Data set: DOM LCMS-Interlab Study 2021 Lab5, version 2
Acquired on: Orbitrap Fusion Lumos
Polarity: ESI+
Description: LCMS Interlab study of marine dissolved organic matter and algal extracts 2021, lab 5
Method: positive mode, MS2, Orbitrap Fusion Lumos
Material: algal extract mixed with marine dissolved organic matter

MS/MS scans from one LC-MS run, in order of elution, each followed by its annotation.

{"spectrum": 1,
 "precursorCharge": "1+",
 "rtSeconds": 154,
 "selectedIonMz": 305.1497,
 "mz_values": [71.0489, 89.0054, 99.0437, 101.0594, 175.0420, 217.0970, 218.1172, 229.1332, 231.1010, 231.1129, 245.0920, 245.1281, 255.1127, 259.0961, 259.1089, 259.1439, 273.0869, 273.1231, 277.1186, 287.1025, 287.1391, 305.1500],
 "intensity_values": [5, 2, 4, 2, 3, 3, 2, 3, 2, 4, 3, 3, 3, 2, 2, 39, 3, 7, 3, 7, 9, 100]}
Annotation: The ion is C16H21N2O4+.
Peak assignments: 305.1500: C16H21N2O4+ (precursor) | 287.1391: C16H19N2O3+ loss of H2O | 277.1186: C14H17N2O4+ loss of C2H4 | 273.1231: C15H17N2O3+ loss of CH4O | 259.1439: C15H19N2O2+ loss of CH2O2 | 259.0961: C15H15O4+ loss of CH6N2 | 255.1127: C15H15N2O2+ loss of CH6O2 | 245.1281: C14H17N2O2+ loss of C2H4O2 | 245.0920: C13H13N2O3+ loss of C3H8O | 231.1129: C13H15N2O2+ loss of C3H6O2 | 231.1010: C14H15O3+ loss of C2H6N2O | 229.1332: C14H17N2O+ loss of C2H4O3 | 218.1172: C13H16NO2+ loss of C3H5NO2 | 217.0970: C12H13N2O2+ loss of C4H8O2 | 101.0594: C5H9O2+ | 99.0437: C5H7O2+ | 71.0489: C4H7O+

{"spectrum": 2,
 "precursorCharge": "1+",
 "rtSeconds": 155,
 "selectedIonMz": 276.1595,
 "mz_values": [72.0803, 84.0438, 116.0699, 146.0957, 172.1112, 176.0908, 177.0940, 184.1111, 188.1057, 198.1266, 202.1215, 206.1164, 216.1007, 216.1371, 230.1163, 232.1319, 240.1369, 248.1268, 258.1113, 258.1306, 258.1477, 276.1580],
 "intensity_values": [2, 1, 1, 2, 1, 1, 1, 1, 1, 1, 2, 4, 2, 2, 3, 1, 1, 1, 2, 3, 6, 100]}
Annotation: The ion is C16H22NO3+.
Peak assignments: 276.1580: C16H22NO3+ (precursor) | 258.1477: C16H20NO2+ loss of H2O | 248.1268: C14H18NO3+ loss of C2H4 | 240.1369: C16H18NO+ loss of 2 H2O | 232.1319: C14H18NO2+ loss of C2H4O | 230.1163: C14H16NO2+ loss of C2H6O | 216.1371: C14H18NO+ loss of C2H4O2 | 216.1007: C13H14NO2+ loss of C3H8O | 206.1164: C12H16NO2+ loss of C4H6O | 202.1215: C13H16NO+ loss of C3H6O2 | 198.1266: C14H16N+ loss of C2H6O3 | 188.1057: C12H14NO+ loss of C4H8O2 | 184.1111: C13H14N+ loss of C3H8O3 | 172.1112: C12H14N+ | 146.0957: C10H12N+ | 116.0699: C5H10NO2+ | 84.0438: C4H6NO+ | 72.0803: C4H10N+

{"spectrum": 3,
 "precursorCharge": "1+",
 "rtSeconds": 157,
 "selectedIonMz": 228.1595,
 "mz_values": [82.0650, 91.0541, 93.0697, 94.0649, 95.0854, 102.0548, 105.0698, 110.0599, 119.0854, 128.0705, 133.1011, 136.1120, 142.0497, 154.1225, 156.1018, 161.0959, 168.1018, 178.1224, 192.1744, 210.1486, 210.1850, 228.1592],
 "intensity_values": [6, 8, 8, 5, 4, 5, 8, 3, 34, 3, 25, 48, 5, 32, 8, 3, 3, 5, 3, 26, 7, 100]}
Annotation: Likely formula C12H21NO3 ([M+H]+, ion C12H22NO3+).
Peak assignments: 228.1592: C12H22NO3+ (precursor) | 210.1486: C12H20NO2+ loss of H2O | 178.1224: C11H16NO+ loss of CH6O2 | 168.1018: C9H14NO2+ loss of C3H8O | 161.0959: C11H13O+ loss of CH9NO2 | 156.1018: C8H14NO2+ loss of C4H8O | 154.1225: C9H16NO+ loss of C3H6O2 | 142.0497: C6H8NO3+ loss of C6H14 | 136.1120: C9H14N+ loss of C3H8O3 | 133.1011: C10H13+ loss of C2H9NO3 | 128.0705: C6H10NO2+ | 119.0854: C9H11+ | 110.0599: C6H8NO+ | 105.0698: C8H9+ | 102.0548: C4H8NO2+ | 95.0854: C7H11+ | 94.0649: C6H8N+ | 93.0697: C7H9+ | 91.0541: C7H7+ | 82.0650: C5H8N+

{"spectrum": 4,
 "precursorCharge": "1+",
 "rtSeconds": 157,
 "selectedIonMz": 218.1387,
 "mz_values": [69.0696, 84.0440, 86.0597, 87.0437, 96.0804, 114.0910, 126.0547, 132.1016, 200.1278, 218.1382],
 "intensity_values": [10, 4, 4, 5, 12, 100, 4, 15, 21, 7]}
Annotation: The ion is C10H20NO4+.
Peak assignments: 218.1382: C10H20NO4+ (precursor) | 200.1278: C10H18NO3+ loss of H2O | 132.1016: C6H14NO2+ loss of C4H6O2 | 114.0910: C6H12NO+ | 96.0804: C6H10N+ | 87.0437: C4H7O2+ | 86.0597: C4H8NO+ | 84.0440: C4H6NO+ | 69.0696: C5H9+

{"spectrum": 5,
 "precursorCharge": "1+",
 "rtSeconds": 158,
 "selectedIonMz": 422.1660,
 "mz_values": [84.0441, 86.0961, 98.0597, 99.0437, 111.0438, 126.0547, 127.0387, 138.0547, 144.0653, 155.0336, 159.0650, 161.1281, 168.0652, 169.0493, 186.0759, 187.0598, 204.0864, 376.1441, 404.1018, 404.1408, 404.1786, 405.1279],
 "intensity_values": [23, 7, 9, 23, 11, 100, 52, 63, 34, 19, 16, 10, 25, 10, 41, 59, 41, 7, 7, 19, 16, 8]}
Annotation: The ion is C17H28NO11+. Class: Organooxygen compounds.
Peak assignments: 204.0864: C8H14NO5+ | 187.0598: C8H11O5+ | 186.0759: C8H12NO4+ | 169.0493: C8H9O4+ | 168.0652: C8H10NO3+ | 159.0650: C7H11O4+ | 155.0336: C7H7O4+ | 144.0653: C6H10NO3+ | 138.0547: C7H8NO2+ | 127.0387: C6H7O3+ | 126.0547: C6H8NO2+ | 111.0438: C6H7O2+ | 99.0437: C5H7O2+ | 98.0597: C5H8NO+ | 86.0961: C5H12N+ | 84.0441: C4H6NO+

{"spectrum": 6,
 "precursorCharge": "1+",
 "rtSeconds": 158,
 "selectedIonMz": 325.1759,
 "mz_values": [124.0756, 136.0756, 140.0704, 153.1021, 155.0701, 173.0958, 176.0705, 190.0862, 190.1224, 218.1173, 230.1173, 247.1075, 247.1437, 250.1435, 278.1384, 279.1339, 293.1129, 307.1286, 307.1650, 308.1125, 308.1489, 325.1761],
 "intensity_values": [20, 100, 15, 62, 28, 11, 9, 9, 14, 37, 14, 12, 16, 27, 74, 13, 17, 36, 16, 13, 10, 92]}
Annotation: The ion is C16H25N2O5+.
Peak assignments: 325.1761: C16H25N2O5+ (precursor) | 308.1489: C16H22NO5+ loss of NH3 | 307.1650: C16H23N2O4+ loss of H2O | 279.1339: C14H19N2O4+ loss of C2H6O | 278.1384: C15H20NO4+ loss of CH5NO | 250.1435: C14H20NO3+ loss of C2H5NO2 | 247.1437: C14H19N2O2+ loss of C2H6O3 | 247.1075: C13H15N2O3+ loss of C3H10O2 | 230.1173: C14H16NO2+ loss of C2H9NO3 | 218.1173: C13H16NO2+ | 190.1224: C12H16NO+ | 190.0862: C11H12NO2+ | 176.0705: C10H10NO2+ | 173.0958: C12H13O+ | 155.0701: C8H11O3+ | 153.1021: C8H13N2O+ | 140.0704: C7H10NO2+ | 136.0756: C8H10NO+ | 124.0756: C7H10NO+

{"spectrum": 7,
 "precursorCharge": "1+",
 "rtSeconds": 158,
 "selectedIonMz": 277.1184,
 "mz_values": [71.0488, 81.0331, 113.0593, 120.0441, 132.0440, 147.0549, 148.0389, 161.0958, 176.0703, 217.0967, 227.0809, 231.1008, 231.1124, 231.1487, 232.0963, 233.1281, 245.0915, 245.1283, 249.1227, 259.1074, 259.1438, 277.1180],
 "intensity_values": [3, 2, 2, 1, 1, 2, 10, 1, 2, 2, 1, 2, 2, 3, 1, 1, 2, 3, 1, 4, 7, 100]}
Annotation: The ion is C14H17N2O4+.
Peak assignments: 277.1180: C14H17N2O4+ (precursor) | 259.1074: C14H15N2O3+ loss of H2O | 249.1227: C13H17N2O3+ loss of CO | 245.0915: C13H13N2O3+ loss of CH4O | 233.1281: C13H17N2O2+ loss of CO2 | 232.0963: C13H14NO3+ loss of CH3NO | 231.1124: C13H15N2O2+ loss of CH2O2 | 227.0809: C13H11N2O2+ loss of CH6O2 | 217.0967: C12H13N2O2+ loss of C2H4O2 | 176.0703: C10H10NO2+ | 161.0958: C11H13O+ | 148.0389: C8H6NO2+ | 147.0549: C8H7N2O+ | 132.0440: C8H6NO+ | 120.0441: C7H6NO+ | 113.0593: C6H9O2+ | 81.0331: C5H5O+ | 71.0488: C4H7O+

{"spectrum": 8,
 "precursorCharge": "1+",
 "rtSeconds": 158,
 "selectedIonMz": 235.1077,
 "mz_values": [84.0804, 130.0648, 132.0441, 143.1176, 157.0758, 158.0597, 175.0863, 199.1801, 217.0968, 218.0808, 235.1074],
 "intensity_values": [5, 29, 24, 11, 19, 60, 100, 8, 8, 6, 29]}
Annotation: Likely formula C12H14N2O3 ([M+H]+, ion C12H15N2O3+).
Peak assignments: 235.1074: C12H15N2O3+ (precursor) | 218.0808: C12H12NO3+ loss of NH3 | 217.0968: C12H13N2O2+ loss of H2O | 175.0863: C10H11N2O+ loss of C2H4O2 | 158.0597: C10H8NO+ loss of C2H7NO2 | 157.0758: C10H9N2+ loss of C2H6O3 | 132.0441: C8H6NO+ | 130.0648: C9H8N+ | 84.0804: C5H10N+
Chance of each structure for C12H14N2O3 [M+H]+: COC(=O)C(N)CC1C(=O)Nc2ccccc21 (in silico) (15%) | COC(=O)CC1c2ccccc2NC(=O)C1N (5%) | COC(=O)C1CC2c3ccccc3NOC2N1 (5%) | COC(=O)C1CC2(O)c3ccccc3NC2N1 (5%) | other (70%)

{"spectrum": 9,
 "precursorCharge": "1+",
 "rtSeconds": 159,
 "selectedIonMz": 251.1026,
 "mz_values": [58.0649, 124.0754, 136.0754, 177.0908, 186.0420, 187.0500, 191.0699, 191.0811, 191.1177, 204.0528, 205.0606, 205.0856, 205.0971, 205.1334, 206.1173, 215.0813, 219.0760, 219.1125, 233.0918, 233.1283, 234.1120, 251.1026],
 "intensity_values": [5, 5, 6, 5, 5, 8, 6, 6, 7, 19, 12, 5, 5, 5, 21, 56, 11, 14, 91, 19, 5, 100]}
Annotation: The ion is C12H15N2O4+.
Peak assignments: 251.1026: C12H15N2O4+ (precursor) | 233.0918: C12H13N2O3+ loss of H2O | 219.0760: C11H11N2O3+ loss of CH4O | 215.0813: C12H11N2O2+ loss of 2 H2O | 205.0971: C11H13N2O2+ loss of CH2O2 | 205.0606: C10H9N2O3+ loss of C2H6O | 204.0528: C10H8N2O3+• | 191.0811: C10H11N2O2+ loss of C2H4O2 | 191.0699: C11H11O3+ loss of CH4N2O | 187.0500: C10H7N2O2+ loss of C2H8O2 | 177.0908: C11H13O2+ loss of CH2N2O2 | 136.0754: C8H10NO+ | 124.0754: C7H10NO+ | 58.0649: C3H8N+

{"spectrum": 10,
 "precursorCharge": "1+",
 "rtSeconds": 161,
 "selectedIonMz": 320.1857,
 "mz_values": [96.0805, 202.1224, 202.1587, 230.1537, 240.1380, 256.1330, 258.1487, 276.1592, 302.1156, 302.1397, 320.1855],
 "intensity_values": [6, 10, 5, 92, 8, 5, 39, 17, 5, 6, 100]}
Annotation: The ion is C18H26NO4+.
Peak assignments: 320.1855: C18H26NO4+ (precursor) | 276.1592: C16H22NO3+ loss of C2H4O | 258.1487: C16H20NO2+ loss of C2H6O2 | 256.1330: C16H18NO2+ loss of C2H8O2 | 240.1380: C16H18NO+ loss of C2H8O3 | 230.1537: C15H20NO+ loss of C3H6O3 | 202.1587: C14H20N+ | 202.1224: C13H16NO+ | 96.0805: C6H10N+

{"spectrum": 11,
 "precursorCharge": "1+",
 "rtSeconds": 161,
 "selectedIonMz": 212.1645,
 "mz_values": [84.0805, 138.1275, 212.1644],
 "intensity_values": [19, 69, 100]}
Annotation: The ion is C12H22NO2+.
Peak assignments: 212.1644: C12H22NO2+ (precursor) | 138.1275: C9H16N+ loss of C3H6O2 | 84.0805: C5H10N+

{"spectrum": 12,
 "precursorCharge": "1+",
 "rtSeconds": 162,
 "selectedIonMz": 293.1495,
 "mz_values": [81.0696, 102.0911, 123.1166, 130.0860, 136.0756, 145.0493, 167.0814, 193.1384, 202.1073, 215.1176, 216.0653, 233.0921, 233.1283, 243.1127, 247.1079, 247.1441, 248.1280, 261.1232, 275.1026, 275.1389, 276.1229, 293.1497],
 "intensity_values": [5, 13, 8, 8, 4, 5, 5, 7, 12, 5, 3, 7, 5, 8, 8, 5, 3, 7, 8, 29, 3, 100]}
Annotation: The ion is C15H21N2O4+.
Peak assignments: 293.1497: C15H21N2O4+ (precursor) | 276.1229: C15H18NO4+ loss of NH3 | 275.1389: C15H19N2O3+ loss of H2O | 261.1232: C14H17N2O3+ loss of CH4O | 248.1280: C14H18NO3+ loss of CH3NO | 247.1441: C14H19N2O2+ loss of CH2O2 | 247.1079: C13H15N2O3+ loss of C2H6O | 243.1127: C14H15N2O2+ loss of CH6O2 | 233.1283: C13H17N2O2+ loss of C2H4O2 | 233.0921: C12H13N2O3+ loss of C3H8O | 216.0653: C12H10NO3+ loss of C3H11NO | 215.1176: C13H15N2O+ loss of C2H6O3 | 202.1073: C9H16NO4+ loss of C6H5N | 167.0814: C8H11N2O2+ | 145.0493: C6H9O4+ | 136.0756: C8H10NO+ | 130.0860: C6H12NO2+ | 123.1166: C9H15+ | 102.0911: C5H12NO+ | 81.0696: C6H9+

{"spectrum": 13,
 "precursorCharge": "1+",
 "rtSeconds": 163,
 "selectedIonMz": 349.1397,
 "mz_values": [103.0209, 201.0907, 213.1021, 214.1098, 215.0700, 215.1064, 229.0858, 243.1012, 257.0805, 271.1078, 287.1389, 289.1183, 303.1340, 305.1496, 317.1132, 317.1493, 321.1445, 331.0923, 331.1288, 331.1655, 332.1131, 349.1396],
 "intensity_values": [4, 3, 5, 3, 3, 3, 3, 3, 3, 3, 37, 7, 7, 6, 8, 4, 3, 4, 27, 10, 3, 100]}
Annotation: The ion is C17H21N2O6+.
Peak assignments: 349.1396: C17H21N2O6+ (precursor) | 332.1131: C17H18NO6+ loss of NH3 | 331.1288: C17H19N2O5+ loss of H2O | 321.1445: C16H21N2O5+ loss of CO | 317.1132: C16H17N2O5+ loss of CH4O | 305.1496: C16H21N2O4+ loss of CO2 | 303.1340: C16H19N2O4+ loss of CH2O2 | 289.1183: C15H17N2O4+ loss of C2H4O2 | 287.1389: C16H19N2O3+ loss of CH2O3 | 271.1078: C15H15N2O3+ loss of C2H6O3 | 257.0805: C15H13O4+ loss of C2H8N2O2 | 243.1012: C15H15O3+ | 229.0858: C14H13O3+ | 215.1064: C14H15O2+ | 215.0700: C13H11O3+ | 213.1021: C13H13N2O+ | 201.0907: C13H13O2+

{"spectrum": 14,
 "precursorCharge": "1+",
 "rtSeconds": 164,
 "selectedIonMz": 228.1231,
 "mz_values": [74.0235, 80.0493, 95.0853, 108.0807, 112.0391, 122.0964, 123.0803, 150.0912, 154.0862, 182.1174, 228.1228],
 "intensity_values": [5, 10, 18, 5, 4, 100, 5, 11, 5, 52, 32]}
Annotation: Likely formula C11H17NO4 ([M+H]+, ion C11H18NO4+). Class: Carboxylic acids and derivatives.
Peak assignments: 228.1228: C11H18NO4+ (precursor) | 182.1174: C10H16NO2+ loss of CH2O2 | 154.0862: C8H12NO2+ loss of C3H6O2 | 150.0912: C9H12NO+ loss of C2H6O3 | 123.0803: C8H11O+ | 122.0964: C8H12N+ | 112.0391: C5H6NO2+ | 108.0807: C7H10N+ | 95.0853: C7H11+ | 80.0493: C5H6N+ | 74.0235: C2H4NO2+
Chance of each structure for C11H17NO4 [M+H]+: C=C(C)C1CNC(C(=O)O)C1CC(=O)OC (in silico) (15%) | other (85%)

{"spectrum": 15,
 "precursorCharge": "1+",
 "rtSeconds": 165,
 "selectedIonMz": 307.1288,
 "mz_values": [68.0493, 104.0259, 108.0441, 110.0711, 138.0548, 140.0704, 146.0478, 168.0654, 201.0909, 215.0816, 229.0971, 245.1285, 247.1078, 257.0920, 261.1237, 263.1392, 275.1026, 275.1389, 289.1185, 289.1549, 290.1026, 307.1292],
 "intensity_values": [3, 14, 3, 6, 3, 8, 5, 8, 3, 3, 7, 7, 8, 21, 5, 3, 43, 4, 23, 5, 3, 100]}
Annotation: The ion is C15H19N2O5+.
Peak assignments: 307.1292: C15H19N2O5+ (precursor) | 290.1026: C15H16NO5+ loss of NH3 | 289.1185: C15H17N2O4+ loss of H2O | 275.1026: C14H15N2O4+ loss of CH4O | 263.1392: C14H19N2O3+ loss of CO2 | 261.1237: C14H17N2O3+ loss of CH2O2 | 257.0920: C14H13N2O3+ loss of CH6O2 | 247.1078: C13H15N2O3+ loss of C2H4O2 | 245.1285: C14H17N2O2+ loss of CH2O3 | 229.0971: C13H13N2O2+ loss of C2H6O3 | 215.0816: C12H11N2O2+ loss of C3H8O3 | 201.0909: C13H13O2+ | 168.0654: C8H10NO3+ | 146.0478: C8H6N2O+• | 140.0704: C7H10NO2+ | 138.0548: C7H8NO2+ | 108.0441: C6H6NO+ | 104.0259: C7H4O+• | 68.0493: C4H6N+

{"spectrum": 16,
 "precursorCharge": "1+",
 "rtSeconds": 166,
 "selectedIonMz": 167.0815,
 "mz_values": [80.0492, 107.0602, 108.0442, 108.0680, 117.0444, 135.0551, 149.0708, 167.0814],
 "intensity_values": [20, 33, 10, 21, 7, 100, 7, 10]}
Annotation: The ion is C8H11N2O2+.
Peak assignments: 167.0814: C8H11N2O2+ (precursor) | 149.0708: C8H9N2O+ loss of H2O | 135.0551: C7H7N2O+ loss of CH4O | 117.0444: C7H5N2+ loss of CH6O2 | 108.0680: C6H8N2+• | 108.0442: C6H6NO+ loss of C2H5NO | 107.0602: C6H7N2+ loss of C2H4O2 | 80.0492: C5H6N+ loss of C3H5NO2

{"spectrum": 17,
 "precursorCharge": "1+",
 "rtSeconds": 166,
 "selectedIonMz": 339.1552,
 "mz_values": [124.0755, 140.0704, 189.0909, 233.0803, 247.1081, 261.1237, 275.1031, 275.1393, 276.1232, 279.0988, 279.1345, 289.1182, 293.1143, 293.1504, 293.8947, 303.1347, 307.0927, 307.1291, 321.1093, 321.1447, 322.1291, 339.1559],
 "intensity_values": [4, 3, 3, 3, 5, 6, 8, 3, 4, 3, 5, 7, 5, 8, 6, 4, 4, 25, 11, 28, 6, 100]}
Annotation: The ion is C16H23N2O6+.
Peak assignments: 339.1559: C16H23N2O6+ (precursor) | 321.1447: C16H21N2O5+ loss of H2O | 307.1291: C15H19N2O5+ loss of CH4O | 289.1182: C15H17N2O4+ loss of CH6O2 | 276.1232: C15H18NO4+ loss of CH5NO2 | 275.1393: C15H19N2O3+ loss of CH2O2 + H2O | 261.1237: C14H17N2O3+ loss of C2H6O3 | 247.1081: C13H15N2O3+ loss of C3H8O3 | 233.0803: C13H13O4+ | 189.0909: C12H13O2+ | 140.0704: C7H10NO2+ | 124.0755: C7H10NO+

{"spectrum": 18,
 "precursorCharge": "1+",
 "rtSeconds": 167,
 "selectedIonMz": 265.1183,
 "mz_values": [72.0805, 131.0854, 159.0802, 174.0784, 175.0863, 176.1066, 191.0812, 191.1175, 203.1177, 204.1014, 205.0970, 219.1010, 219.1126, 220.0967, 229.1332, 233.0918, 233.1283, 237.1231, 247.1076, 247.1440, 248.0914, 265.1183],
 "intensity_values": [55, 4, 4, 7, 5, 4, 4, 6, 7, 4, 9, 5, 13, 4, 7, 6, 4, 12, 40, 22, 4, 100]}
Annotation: The ion is C13H17N2O4+.
Peak assignments: 265.1183: C13H17N2O4+ (precursor) | 248.0914: C13H14NO4+ loss of NH3 | 247.1076: C13H15N2O3+ loss of H2O | 237.1231: C12H17N2O3+ loss of CO | 233.0918: C12H13N2O3+ loss of CH4O | 220.0967: C12H14NO3+ loss of CH3NO | 219.1126: C12H15N2O2+ loss of CH2O2 | 205.0970: C11H13N2O2+ loss of C2H4O2 | 204.1014: C12H14NO2+ loss of CH3NO2 | 203.1177: C12H15N2O+ loss of CH2O3 | 191.1175: C11H15N2O+ loss of C2H2O3 | 191.0812: C10H11N2O2+ loss of C3H6O2 | 176.1066: C11H14NO+ loss of C2H3NO3 | 175.0863: C10H11N2O+ loss of C3H6O3 | 174.0784: C10H10N2O+• | 159.0802: C11H11O+ | 131.0854: C10H11+ | 72.0805: C4H10N+

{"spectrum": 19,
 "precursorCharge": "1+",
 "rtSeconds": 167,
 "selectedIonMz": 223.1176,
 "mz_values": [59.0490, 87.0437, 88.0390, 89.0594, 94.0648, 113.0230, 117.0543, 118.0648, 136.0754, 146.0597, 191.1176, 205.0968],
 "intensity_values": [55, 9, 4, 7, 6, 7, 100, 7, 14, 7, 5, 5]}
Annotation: Likely formula C9H18O6 ([M+H]+, ion C9H19O6+).
Peak assignments: 117.0543: C5H9O3+ | 113.0230: C5H5O3+ | 89.0594: C4H9O2+ | 87.0437: C4H7O2+ | 59.0490: C3H7O+

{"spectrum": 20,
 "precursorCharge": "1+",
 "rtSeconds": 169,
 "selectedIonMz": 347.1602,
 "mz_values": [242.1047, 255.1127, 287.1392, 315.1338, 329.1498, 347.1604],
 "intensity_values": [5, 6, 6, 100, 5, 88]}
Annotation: The ion is C18H23N2O5+.
Peak assignments: 347.1604: C18H23N2O5+ (precursor) | 329.1498: C18H21N2O4+ loss of H2O | 315.1338: C17H19N2O4+ loss of CH4O | 287.1392: C16H19N2O3+ loss of C2H4O2 | 255.1127: C15H15N2O2+ loss of C3H8O3
